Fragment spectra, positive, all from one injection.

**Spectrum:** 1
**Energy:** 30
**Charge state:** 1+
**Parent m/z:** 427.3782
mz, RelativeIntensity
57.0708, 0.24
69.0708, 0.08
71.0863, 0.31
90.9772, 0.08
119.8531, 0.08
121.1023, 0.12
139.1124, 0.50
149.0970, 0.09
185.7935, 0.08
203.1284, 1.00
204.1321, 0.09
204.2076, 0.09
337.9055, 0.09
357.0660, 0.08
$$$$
Ion C26H51O4+, likely [M+H]+ of C26H50O4; structure open. Class: Fatty Acyls. (p = 0.96). Retention 1834 s.
Annotated peaks: 57.0708 C4H9+ | 69.0708 C5H9+ | 71.0863 C5H11+ | 121.1023 C9H13+ | 139.1124 C9H15O+ | 149.0970 C10H13O+ | 203.1284 C10H19O4+
Chance of each structure for C26H50O4 [M+H]+: bis (2ethylhexyl) sebacate, CCCCC(CC)COC(=O)CCCCCCCCC(=O)OCC(CC)CCCC: 30% | Dioctyl sebacate, CCCCCCCCOC(=O)CCCCCCCCC(=O)OCCCCCCCC: 15% | bis(6-methylheptyl) decanedioate, CC(C)CCCCCOC(=O)CCCCCCCCC(=O)OCCCCCC(C)C: 5% | bis(2,2,4-trimethylpentyl) decanedioate, CC(C)CC(C)(C)COC(=O)CCCCCCCCC(=O)OCC(C)(C)CC(C)C: 3% | other: 47%

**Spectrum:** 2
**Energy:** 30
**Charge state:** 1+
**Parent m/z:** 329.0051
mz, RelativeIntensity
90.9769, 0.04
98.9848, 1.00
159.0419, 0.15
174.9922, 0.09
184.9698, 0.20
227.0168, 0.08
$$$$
No annotation. Retention 1836 s.

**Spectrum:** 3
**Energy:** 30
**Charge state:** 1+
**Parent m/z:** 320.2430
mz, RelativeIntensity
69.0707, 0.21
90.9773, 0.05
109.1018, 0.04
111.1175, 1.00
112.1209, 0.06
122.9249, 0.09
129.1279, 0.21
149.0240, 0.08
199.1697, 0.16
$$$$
Ion C16H34NO5+, likely [M+NH4]+ of C16H30O5; structure open. (p = 0.94). Retention 1836 s.
Annotated peaks: 69.0707 C5H9+ | 109.1018 C8H13+ | 111.1175 C8H15+ | 129.1279 C8H17O+ | 199.1697 C12H23O2+

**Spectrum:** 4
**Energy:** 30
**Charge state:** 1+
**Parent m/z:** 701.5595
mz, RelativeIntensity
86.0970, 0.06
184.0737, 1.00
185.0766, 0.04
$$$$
Level 3: SM 34:2;O2 | C39H77N2O6P | [M+H]+. Retention 1836 s.
Annotated peaks: 86.0970 C5H12N+ | 184.0737 C5H15NO4P+

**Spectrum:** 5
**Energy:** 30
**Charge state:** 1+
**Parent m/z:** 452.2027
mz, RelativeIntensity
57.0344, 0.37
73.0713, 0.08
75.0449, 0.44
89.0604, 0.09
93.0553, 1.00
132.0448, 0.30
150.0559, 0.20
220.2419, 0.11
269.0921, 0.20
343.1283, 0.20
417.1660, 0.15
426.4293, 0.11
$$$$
Ion C21H30N3O8+, likely [M+NH4]+ of C21H26N2O8; structure open. Class: Benzene and substituted derivatives. (p = 0.94). Retention 1839 s.
Annotated peaks: 57.0344 C3H5O+ | 75.0449 C3H7O2+ | 89.0604 C4H9O2+ | 93.0553 C3H9O3+ | 132.0448 C8H6NO+ | 150.0559 C8H8NO2+ | 417.1660 C21H25N2O7+ (loss of H2O + NH3)
Chance of each structure for C21H26N2O8 [M+NH4]+: O=C(Nc1ccc(Cc2ccc(NC(=O)OCC(O)CO)cc2)cc1)OCC(O)CO (in silico): 21% | O=C(Nc1ccc(Cc2ccc(NC(=O)OC(CO)CO)cc2)cc1)OC(CO)CO: 6% | other: 73%

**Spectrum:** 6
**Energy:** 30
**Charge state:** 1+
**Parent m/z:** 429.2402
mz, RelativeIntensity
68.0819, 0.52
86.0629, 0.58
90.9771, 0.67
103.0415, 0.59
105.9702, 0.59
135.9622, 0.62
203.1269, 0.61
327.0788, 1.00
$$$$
No confident match or formula. Retention 1840 s.

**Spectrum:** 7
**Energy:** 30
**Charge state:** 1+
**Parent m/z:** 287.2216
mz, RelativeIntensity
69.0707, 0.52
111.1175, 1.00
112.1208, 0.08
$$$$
C16H30O4, seen as [M+H]+. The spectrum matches 2,2,4-Trimethyl-1,3-pentadienol diisobutyrate, CC(C)C(=O)OCC(C)(C)C(OC(=O)C(C)C)C(C)C (MSI level 2). Belongs to Carboxylic acids and derivatives. Retention 1842 s.
Annotated peaks: 69.0707 C5H9+ | 111.1175 C8H15+

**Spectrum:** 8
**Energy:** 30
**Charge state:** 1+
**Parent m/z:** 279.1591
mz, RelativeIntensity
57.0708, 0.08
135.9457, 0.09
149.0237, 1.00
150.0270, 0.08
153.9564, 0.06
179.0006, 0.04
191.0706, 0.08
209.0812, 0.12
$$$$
Ion C16H23O4+, likely [M+H]+ of C16H22O4; structure open. Class: Benzene and substituted derivatives. (p = 1.00). Retention 1842 s.
Annotated peaks: 57.0708 C4H9+ | 149.0237 C8H5O3+ | 191.0706 C11H11O3+ (loss of C5H12O) | 209.0812 C11H13O4+ (loss of C5H10)
Chance of each structure for C16H22O4 [M+H]+: Dibutyl phthalate, CCCCOC(=O)c1ccccc1C(=O)OCCCC: 30% | Diisobutyl phthalate, CC(C)COC(=O)c1ccccc1C(=O)OCC(C)C: 9% | other: 61%

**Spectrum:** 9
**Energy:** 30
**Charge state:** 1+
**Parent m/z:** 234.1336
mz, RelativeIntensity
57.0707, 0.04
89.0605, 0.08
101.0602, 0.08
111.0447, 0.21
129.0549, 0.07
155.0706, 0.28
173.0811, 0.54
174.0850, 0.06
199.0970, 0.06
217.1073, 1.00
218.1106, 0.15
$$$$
Ion formula C10H20NO5+; adduct and structure open. (p = 1.00). Retention 1842 s.
Annotated peaks: 57.0707 C4H9+ | 89.0605 C4H9O2+ | 101.0602 C5H9O2+ | 111.0447 C6H7O2+ | 129.0549 C6H9O3+ | 155.0706 C8H11O3+ (loss of C2H9NO2) | 173.0811 C8H13O4+ (loss of C2H7NO) | 199.0970 C10H15O4+ (loss of H2O + NH3) | 217.1073 C10H17O5+ (loss of NH3)

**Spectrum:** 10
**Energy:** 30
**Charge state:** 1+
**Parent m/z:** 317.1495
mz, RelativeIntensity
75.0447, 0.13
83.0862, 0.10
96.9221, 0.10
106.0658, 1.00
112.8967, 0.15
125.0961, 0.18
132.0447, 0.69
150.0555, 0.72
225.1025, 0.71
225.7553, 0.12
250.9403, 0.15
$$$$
Ion C17H21N2O4+, likely [M+H]+ of C17H20N2O4; structure open. (p = 0.72). Retention 1848 s.
Annotated peaks: 75.0447 C3H7O2+ | 83.0862 C6H11+ | 106.0658 C7H8N+ | 125.0961 C8H13O+ | 132.0447 C8H6NO+ | 150.0555 C8H8NO2+ | 225.1025 C14H13N2O+ (loss of C3H8O3)
Chance of each structure for C17H20N2O4 [M+H]+: Nc1ccc(Cc2ccc(NC(=O)OCC(O)CO)cc2)cc1 (in silico): 18% | other: 82%

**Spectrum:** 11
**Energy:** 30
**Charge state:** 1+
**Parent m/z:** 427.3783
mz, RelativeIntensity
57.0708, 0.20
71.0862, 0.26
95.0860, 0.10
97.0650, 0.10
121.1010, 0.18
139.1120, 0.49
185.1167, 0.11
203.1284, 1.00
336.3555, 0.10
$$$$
Ion C26H51O4+, likely [M+H]+ of C26H50O4; structure open. Class: Fatty Acyls. (p = 0.95). Retention 1852 s.
Annotated peaks: 57.0708 C4H9+ | 71.0862 C5H11+ | 95.0860 C7H11+ | 97.0650 C6H9O+ | 121.1010 C9H13+ | 139.1120 C9H15O+ | 203.1284 C10H19O4+
Chance of each structure for C26H50O4 [M+H]+: bis (2ethylhexyl) sebacate, CCCCC(CC)COC(=O)CCCCCCCCC(=O)OCC(CC)CCCC: 11% | Dioctyl sebacate, CCCCCCCCOC(=O)CCCCCCCCC(=O)OCCCCCCCC: 8% | other: 81%

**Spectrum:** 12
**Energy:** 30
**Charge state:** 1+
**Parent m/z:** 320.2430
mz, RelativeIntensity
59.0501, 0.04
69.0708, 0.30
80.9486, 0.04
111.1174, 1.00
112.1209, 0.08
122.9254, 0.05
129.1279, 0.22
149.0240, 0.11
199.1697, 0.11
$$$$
Ion C16H34NO5+, likely [M+NH4]+ of C16H30O5; structure open. (p = 0.95). Retention 1854 s.
Annotated peaks: 59.0501 C3H7O+ | 69.0708 C5H9+ | 111.1174 C8H15+ | 129.1279 C8H17O+ | 199.1697 C12H23O2+

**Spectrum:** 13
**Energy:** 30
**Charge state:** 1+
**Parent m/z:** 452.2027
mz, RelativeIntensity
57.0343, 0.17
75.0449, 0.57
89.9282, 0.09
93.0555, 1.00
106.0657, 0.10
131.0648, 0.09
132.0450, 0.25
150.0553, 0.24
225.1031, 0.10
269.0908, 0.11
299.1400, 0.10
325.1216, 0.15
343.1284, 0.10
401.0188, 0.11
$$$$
Ion C21H30N3O8+, likely [M+NH4]+ of C21H26N2O8; structure open. Class: Benzene and substituted derivatives. (p = 0.92). Retention 1856 s.
Annotated peaks: 57.0343 C3H5O+ | 75.0449 C3H7O2+ | 93.0555 C3H9O3+ | 106.0657 C7H8N+ | 132.0450 C8H6NO+ | 150.0553 C8H8NO2+ | 225.1031 C14H13N2O+ | 269.0908 C12H15NO6+• | 299.1400 C17H19N2O3+
Chance of each structure for C21H26N2O8 [M+NH4]+: O=C(Nc1ccc(Cc2ccc(NC(=O)OCC(O)CO)cc2)cc1)OCC(O)CO (in silico): 21% | O=C(Nc1ccc(Cc2ccc(NC(=O)OC(CO)CO)cc2)cc1)OC(CO)CO: 6% | other: 73%

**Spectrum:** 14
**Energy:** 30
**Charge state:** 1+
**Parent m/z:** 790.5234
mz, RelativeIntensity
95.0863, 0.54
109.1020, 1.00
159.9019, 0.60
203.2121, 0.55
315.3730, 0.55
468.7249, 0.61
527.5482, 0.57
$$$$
No confident match or formula. Retention 1856 s.

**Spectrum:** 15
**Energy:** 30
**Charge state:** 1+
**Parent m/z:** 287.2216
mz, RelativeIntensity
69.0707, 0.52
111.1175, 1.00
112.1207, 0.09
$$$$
[M+H]+, C16H30O4, CC(C)C(=O)OCC(C)(C)C(OC(=O)C(C)C)C(C)C, 2,2,4-Trimethyl-1,3-pentadienol diisobutyrate [level 2]. (Organic acids and derivatives / Carboxylic acids and derivatives). Retention 1860 s.
Annotated peaks: 69.0707 C5H9+ | 111.1175 C8H15+

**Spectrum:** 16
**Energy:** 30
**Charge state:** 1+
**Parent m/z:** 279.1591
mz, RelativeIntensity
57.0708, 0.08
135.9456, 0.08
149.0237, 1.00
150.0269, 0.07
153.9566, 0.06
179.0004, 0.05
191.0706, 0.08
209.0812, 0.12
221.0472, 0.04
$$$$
Ion C16H23O4+, likely [M+H]+ of C16H22O4; structure open. Class: Benzene and substituted derivatives. (p = 1.00). Retention 1860 s.
Annotated peaks: 57.0708 C4H9+ | 149.0237 C8H5O3+ | 191.0706 C11H11O3+ (loss of C5H12O) | 209.0812 C11H13O4+ (loss of C5H10)
Chance of each structure for C16H22O4 [M+H]+: Dibutyl phthalate, CCCCOC(=O)c1ccccc1C(=O)OCCCC: 30% | Diisobutyl phthalate, CC(C)COC(=O)c1ccccc1C(=O)OCC(C)C: 9% | other: 61%

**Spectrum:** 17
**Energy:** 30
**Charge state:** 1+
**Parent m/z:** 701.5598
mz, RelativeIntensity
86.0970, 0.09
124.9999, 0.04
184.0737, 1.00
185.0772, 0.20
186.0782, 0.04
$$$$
[M+H]+ of SM 34:2;O2, C39H77N2O6P (rule-based lipid annotation). Sum composition; the individual chains are not resolved. Retention 1860 s.
Annotated peaks: 86.0970 C5H12N+ | 124.9999 C2H6O4P+ | 184.0737 C5H15NO4P+

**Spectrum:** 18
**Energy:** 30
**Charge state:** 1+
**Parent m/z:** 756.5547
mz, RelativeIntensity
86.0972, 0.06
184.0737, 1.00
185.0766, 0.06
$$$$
phosphatidylcholine; PC 34:3; C42H78NO8P; [M+H]+. Retention 1860 s.
Annotated peaks: 86.0972 C5H12N+ | 184.0737 C5H15NO4P+

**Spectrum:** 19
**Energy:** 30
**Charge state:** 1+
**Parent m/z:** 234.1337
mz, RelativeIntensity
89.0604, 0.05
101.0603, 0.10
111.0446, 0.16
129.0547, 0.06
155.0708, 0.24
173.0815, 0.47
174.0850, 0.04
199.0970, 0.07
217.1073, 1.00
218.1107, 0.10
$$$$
Ion formula C10H20NO5+; adduct and structure open. (p = 1.00). Retention 1862 s.
Annotated peaks: 89.0604 C4H9O2+ | 101.0603 C5H9O2+ | 111.0446 C6H7O2+ | 129.0547 C6H9O3+ | 155.0708 C8H11O3+ (loss of C2H9NO2) | 173.0815 C8H13O4+ (loss of C2H7NO) | 199.0970 C10H15O4+ (loss of H2O + NH3) | 217.1073 C10H17O5+ (loss of NH3)

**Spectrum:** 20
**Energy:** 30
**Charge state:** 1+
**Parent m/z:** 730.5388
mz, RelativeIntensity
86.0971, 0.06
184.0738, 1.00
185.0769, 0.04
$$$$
[M+H]+ of PC 32:2, C40H76NO8P (rule-based lipid annotation). Retention 1863 s.
Annotated peaks: 86.0971 C5H12N+ | 184.0738 C5H15NO4P+

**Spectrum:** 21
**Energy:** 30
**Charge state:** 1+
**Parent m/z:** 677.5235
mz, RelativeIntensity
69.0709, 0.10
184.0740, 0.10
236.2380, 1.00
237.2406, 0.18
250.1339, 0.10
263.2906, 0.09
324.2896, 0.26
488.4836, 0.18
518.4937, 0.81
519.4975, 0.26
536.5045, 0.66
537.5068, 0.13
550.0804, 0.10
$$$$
Ion formula C36H74N2O7P+; adduct and structure open. Class: Organic phosphoric acids and derivatives. (p = 0.92). Retention 1863 s.
Annotated peaks: 69.0709 C5H9+ | 184.0740 C5H15NO4P+ | 236.2380 C16H30N+ | 488.4836 C33H62NO+ | 518.4937 C34H64NO2+ | 536.5045 C34H66NO3+

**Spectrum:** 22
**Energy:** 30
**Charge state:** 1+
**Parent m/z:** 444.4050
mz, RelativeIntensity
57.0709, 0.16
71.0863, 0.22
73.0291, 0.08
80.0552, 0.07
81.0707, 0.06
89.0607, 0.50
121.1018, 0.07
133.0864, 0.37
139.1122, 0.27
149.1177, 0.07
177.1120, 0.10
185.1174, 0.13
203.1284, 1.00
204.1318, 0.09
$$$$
Ion C26H54NO4+, likely [M+NH4]+ of C26H50O4; structure open. Class: Fatty Acyls. (p = 0.98). Retention 1867 s.
Annotated peaks: 57.0709 C4H9+ | 71.0863 C5H11+ | 73.0291 C3H5O2+ | 81.0707 C6H9+ | 121.1018 C9H13+ | 139.1122 C9H15O+ | 149.1177 C7H17O3+ | 185.1174 C10H17O3+ | 203.1284 C10H19O4+
Chance of each structure for C26H50O4 [M+NH4]+: Dioctyl sebacate, CCCCCCCCOC(=O)CCCCCCCCC(=O)OCCCCCCCC: 25% | bis (2ethylhexyl) sebacate, CCCCC(CC)COC(=O)CCCCCCCCC(=O)OCC(CC)CCCC: 11% | bis(6-methylheptyl) decanedioate, CC(C)CCCCCOC(=O)CCCCCCCCC(=O)OCCCCCC(C)C: 7% | other: 57%

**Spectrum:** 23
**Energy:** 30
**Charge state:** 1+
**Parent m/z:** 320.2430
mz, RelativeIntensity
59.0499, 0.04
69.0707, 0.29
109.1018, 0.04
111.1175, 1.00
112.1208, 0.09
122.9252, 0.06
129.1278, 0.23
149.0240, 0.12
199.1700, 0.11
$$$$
Ion C16H34NO5+, likely [M+NH4]+ of C16H30O5; structure open. (p = 0.95). Retention 1872 s.
Annotated peaks: 59.0499 C3H7O+ | 69.0707 C5H9+ | 109.1018 C8H13+ | 111.1175 C8H15+ | 129.1278 C8H17O+ | 199.1700 C12H23O2+

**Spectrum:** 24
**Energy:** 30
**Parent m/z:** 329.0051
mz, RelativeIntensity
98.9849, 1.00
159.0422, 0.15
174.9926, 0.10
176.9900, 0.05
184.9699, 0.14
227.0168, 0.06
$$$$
No confident match or formula. Retention 1872 s.

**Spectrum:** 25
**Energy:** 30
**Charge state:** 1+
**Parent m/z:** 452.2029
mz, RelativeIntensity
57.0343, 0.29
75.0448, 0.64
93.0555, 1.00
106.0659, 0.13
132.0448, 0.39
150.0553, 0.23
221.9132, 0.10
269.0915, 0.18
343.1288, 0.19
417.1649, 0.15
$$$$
Ion C21H30N3O8+, likely [M+NH4]+ of C21H26N2O8; structure open. Class: Benzene and substituted derivatives. (p = 0.95). Retention 1874 s.
Annotated peaks: 57.0343 C3H5O+ | 75.0448 C3H7O2+ | 93.0555 C3H9O3+ | 106.0659 C7H8N+ | 132.0448 C8H6NO+ | 150.0553 C8H8NO2+ | 343.1288 C18H19N2O5+
Chance of each structure for C21H26N2O8 [M+NH4]+: O=C(Nc1ccc(Cc2ccc(NC(=O)OCC(O)CO)cc2)cc1)OCC(O)CO (in silico): 21% | O=C(Nc1ccc(Cc2ccc(NC(=O)OC(CO)CO)cc2)cc1)OC(CO)CO: 6% | other: 73%

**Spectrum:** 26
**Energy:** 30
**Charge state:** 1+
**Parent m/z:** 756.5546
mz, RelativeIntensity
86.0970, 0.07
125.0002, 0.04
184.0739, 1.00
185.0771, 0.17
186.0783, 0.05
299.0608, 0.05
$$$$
Level 3: PC 34:3 | C42H78NO8P | [M+H]+. Retention 1874 s.
Annotated peaks: 86.0970 C5H12N+ | 125.0002 C2H6O4P+ | 184.0739 C5H15NO4P+

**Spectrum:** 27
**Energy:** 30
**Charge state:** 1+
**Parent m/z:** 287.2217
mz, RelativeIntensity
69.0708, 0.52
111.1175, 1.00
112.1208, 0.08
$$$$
2,2,4-Trimethyl-1,3-pentadienol diisobutyrate, C16H30O4, [M+H]+, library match (level 2). SMILES CC(C)C(=O)OCC(C)(C)C(OC(=O)C(C)C)C(C)C. (Carboxylic acids and derivatives). Retention 1876 s.
Annotated peaks: 69.0708 C5H9+ | 111.1175 C8H15+

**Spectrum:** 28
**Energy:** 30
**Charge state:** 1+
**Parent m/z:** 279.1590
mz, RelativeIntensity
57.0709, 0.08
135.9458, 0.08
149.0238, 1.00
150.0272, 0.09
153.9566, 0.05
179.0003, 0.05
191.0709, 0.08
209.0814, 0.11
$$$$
Ion C16H23O4+, likely [M+H]+ of C16H22O4; structure open. Class: Benzene and substituted derivatives. (p = 1.00). Retention 1878 s.
Annotated peaks: 57.0709 C4H9+ | 149.0238 C8H5O3+ | 191.0709 C11H11O3+ (loss of C5H12O) | 209.0814 C11H13O4+ (loss of C5H10)
Chance of each structure for C16H22O4 [M+H]+: Dibutyl phthalate, CCCCOC(=O)c1ccccc1C(=O)OCCCC: 30% | Diisobutyl phthalate, CC(C)COC(=O)c1ccccc1C(=O)OCC(C)C: 9% | other: 61%

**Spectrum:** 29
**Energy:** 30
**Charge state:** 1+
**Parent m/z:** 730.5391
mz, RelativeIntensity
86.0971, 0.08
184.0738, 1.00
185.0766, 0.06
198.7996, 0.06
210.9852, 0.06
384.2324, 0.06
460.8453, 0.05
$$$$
phosphatidylcholine; PC 32:2; C40H76NO8P; [M+H]+. Retention 1880 s.
Annotated peaks: 86.0971 C5H12N+ | 184.0738 C5H15NO4P+

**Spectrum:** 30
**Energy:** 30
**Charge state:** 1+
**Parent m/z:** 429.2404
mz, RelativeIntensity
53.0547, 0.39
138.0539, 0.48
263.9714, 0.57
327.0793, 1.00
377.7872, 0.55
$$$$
Not annotated. Retention 1880 s.

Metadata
Source given for the study: Reticulitermes speratus
Mass spectrometer: Q Exactive
Sample metadata: isolate: WMC_MT548; tissue: Worker midgut content; organism: Reticulitermes speratus
Accession: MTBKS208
